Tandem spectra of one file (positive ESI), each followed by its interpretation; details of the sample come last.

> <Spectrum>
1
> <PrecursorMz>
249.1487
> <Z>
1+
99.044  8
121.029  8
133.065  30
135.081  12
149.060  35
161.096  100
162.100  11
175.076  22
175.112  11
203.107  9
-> Assigned ions: 161.096 C11H13O+, 149.060 C9H9O2+, 133.065 C9H9O+. Ion formula C15H21O3+; adduct and structure open. Elutes at 4.2 min.

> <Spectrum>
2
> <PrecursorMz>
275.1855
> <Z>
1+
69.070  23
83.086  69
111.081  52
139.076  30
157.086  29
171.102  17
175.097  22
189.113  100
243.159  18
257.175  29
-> C14H27O5+; most likely C14H26O5 as [M+H]+. No structure assigned. Elutes at 4.2 min.
Candidates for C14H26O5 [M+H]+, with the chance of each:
- 0.08 neopentyl glycol azelate, CC(C)(CO)COC(=O)CCCCCCCC(=O)O
- 0.05 COC(=O)CCCCCCC(=O)OCC(C)(C)CO (in silico)
- 0.87 not listed

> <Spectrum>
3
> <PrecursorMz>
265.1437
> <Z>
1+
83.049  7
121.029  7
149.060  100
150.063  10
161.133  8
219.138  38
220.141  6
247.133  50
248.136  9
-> Ion formula C15H21O4+; adduct and structure open. Class: Organooxygen compounds. Elutes at 4.3 min.

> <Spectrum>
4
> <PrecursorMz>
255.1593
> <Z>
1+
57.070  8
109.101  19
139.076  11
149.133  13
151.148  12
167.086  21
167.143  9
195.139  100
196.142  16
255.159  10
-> Ion formula C14H23O4+; adduct and structure open. Elutes at 4.2 min.

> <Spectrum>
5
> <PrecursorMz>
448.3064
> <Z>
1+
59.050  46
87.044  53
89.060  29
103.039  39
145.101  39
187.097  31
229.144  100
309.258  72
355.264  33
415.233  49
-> C26H42NO5+; most likely C26H41NO5 as [M+H]+. No structure assigned. Class: Steroids and steroid derivatives. Elutes at 4.2 min.
Candidates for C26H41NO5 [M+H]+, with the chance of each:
- 0.17 CC(CCC(=O)NCC(=O)O)C1CCC2C3CCC4CC(O)CCC4(C)C3CC(=O)C12C (in silico)
- 0.83 not listed

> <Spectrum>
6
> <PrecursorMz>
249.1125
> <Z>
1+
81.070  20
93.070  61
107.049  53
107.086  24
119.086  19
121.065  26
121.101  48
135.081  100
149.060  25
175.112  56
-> Ion formula C14H17O4+; adduct and structure open. Elutes at 4.3 min.

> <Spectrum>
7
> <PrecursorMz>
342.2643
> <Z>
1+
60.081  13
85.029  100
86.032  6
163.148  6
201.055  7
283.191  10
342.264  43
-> CAR 12:1, C19H35NO4, [M+H]+; acylcarnitine by its class-specific fragments. The chain is known only by its carbons and double bonds. Elutes at 4.3 min.

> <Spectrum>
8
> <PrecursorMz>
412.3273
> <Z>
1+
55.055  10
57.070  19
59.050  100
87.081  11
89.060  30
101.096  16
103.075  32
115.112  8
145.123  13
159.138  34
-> C20H46NO7+; most likely C20H42O7 as [M+NH4]+. No structure assigned. Class: Organooxygen compounds. Elutes at 4.3 min.

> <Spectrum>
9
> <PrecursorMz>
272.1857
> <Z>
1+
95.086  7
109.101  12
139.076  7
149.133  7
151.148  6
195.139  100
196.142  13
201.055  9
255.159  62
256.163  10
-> Ion formula C14H26NO4+; adduct and structure open. Elutes at 4.2 min.

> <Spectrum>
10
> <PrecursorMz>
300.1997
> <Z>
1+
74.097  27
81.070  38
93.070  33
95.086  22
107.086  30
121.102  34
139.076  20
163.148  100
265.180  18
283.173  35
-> Fragment formulas: 283.173 C16H27O2S+, 163.148 C12H19+, 121.102 C9H13+, 107.086 C8H11+, 93.070 C7H9+, 81.070 C6H9+. Ion formula C16H30NO2S+; adduct and structure open. Elutes at 4.2 min.

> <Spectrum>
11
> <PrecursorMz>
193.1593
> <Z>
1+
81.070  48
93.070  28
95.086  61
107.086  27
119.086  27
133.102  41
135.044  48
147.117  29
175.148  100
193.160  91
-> Ion formula C13H21O+; adduct and structure open. Elutes at 4.2 min.
Candidates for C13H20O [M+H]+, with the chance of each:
- 0.10 trideca-4,7,10-trienal, CCC=CCC=CCC=CCCC=O
- 0.90 not listed

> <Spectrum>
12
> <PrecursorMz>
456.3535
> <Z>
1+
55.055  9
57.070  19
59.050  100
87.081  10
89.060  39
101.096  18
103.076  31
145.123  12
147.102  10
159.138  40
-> C22H50NO8+; most likely C22H46O8 as [M+NH4]+. No structure assigned. Elutes at 4.3 min.

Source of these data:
Source: Homo sapiens
Mass spectrometer: Q Exactive
Study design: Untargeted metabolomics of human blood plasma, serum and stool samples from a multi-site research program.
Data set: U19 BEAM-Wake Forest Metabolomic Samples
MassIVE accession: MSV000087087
